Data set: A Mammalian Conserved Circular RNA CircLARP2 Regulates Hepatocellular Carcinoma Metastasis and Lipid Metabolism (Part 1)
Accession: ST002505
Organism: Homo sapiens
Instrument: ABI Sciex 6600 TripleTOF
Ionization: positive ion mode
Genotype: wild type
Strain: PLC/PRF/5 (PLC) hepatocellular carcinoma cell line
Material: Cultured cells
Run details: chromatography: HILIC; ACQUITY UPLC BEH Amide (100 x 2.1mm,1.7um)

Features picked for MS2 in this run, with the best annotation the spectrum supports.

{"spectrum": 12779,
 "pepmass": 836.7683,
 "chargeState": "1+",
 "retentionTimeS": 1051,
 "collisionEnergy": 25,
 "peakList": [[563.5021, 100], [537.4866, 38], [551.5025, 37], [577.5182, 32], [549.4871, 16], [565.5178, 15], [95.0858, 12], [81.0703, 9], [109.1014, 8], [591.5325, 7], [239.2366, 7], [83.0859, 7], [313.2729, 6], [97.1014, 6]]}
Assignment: Peaks explained: 577.5182 C37H69O4+, 563.5021 C36H67O4+, 551.5025 C35H67O4+, 537.4866 C34H65O4+. triacylglycerol; TG 49:1; C52H98O6; [M+NH4]+.

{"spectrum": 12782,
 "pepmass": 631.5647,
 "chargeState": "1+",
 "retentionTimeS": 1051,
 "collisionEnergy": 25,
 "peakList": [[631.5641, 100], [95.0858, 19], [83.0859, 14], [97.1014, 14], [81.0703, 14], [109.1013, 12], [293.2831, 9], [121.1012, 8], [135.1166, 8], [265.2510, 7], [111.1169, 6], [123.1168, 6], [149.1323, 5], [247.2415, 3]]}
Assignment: The ion is C41H75O4+.

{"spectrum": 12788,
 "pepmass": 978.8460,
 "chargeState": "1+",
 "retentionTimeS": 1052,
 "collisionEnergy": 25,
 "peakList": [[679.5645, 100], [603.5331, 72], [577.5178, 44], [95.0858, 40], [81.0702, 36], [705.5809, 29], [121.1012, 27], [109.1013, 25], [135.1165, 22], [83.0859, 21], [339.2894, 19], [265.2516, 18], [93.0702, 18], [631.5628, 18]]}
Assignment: triacylglycerol; TG 60:7; C63H108O6; [M+NH4]+.

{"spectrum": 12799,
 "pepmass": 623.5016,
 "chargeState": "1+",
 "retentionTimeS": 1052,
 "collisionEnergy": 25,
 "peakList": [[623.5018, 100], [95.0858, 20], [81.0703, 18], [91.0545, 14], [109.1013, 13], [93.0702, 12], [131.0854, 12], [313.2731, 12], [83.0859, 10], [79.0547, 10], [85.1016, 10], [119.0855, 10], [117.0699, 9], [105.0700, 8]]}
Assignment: The ion is C41H67O4+.

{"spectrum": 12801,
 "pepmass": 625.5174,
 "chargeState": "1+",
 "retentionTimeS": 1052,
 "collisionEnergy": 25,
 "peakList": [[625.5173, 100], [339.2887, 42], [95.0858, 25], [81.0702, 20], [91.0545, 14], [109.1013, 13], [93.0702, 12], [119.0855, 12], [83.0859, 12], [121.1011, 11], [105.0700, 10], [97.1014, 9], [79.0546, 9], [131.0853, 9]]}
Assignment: Fragment formulas: 339.2887 C21H39O3+, 95.0858 C7H11+, 81.0702 C6H9+. C41H69O4+; most likely C41H70O5 as [M+H-H2O]+. No structure assigned.

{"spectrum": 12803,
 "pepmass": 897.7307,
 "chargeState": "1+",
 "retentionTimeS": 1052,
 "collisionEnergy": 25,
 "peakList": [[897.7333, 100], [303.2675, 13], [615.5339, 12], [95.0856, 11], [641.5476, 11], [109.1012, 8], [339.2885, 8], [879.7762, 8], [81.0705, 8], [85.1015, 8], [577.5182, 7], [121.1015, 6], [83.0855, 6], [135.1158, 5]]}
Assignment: Tentative composition C55H102KO6+.

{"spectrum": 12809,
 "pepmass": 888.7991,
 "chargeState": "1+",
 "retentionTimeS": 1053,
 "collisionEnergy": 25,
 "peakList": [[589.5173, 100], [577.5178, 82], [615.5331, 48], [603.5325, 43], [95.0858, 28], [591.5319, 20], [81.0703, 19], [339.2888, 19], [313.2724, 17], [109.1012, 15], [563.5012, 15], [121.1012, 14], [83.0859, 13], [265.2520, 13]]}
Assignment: triacylglycerol; TG 53:3; C56H102O6; [M+NH4]+.

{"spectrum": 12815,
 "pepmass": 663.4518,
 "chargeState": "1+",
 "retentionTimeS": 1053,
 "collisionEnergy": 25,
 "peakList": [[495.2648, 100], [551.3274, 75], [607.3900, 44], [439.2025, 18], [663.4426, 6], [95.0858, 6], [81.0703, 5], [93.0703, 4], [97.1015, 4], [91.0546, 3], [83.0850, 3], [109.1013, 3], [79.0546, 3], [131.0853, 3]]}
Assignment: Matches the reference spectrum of Tris(2,4-di-tert-butylphenyl)phosphate. Formula C42H63O4P, ion [M+H]+, structure O(c1ccc(C(C)(C)C)cc1C(C)(C)C)P(=O)(Oc1ccc(C(C)(C)C)cc1C(C)(C)C)Oc1ccc(C(C)(C)C)cc1C(C)(C)C.
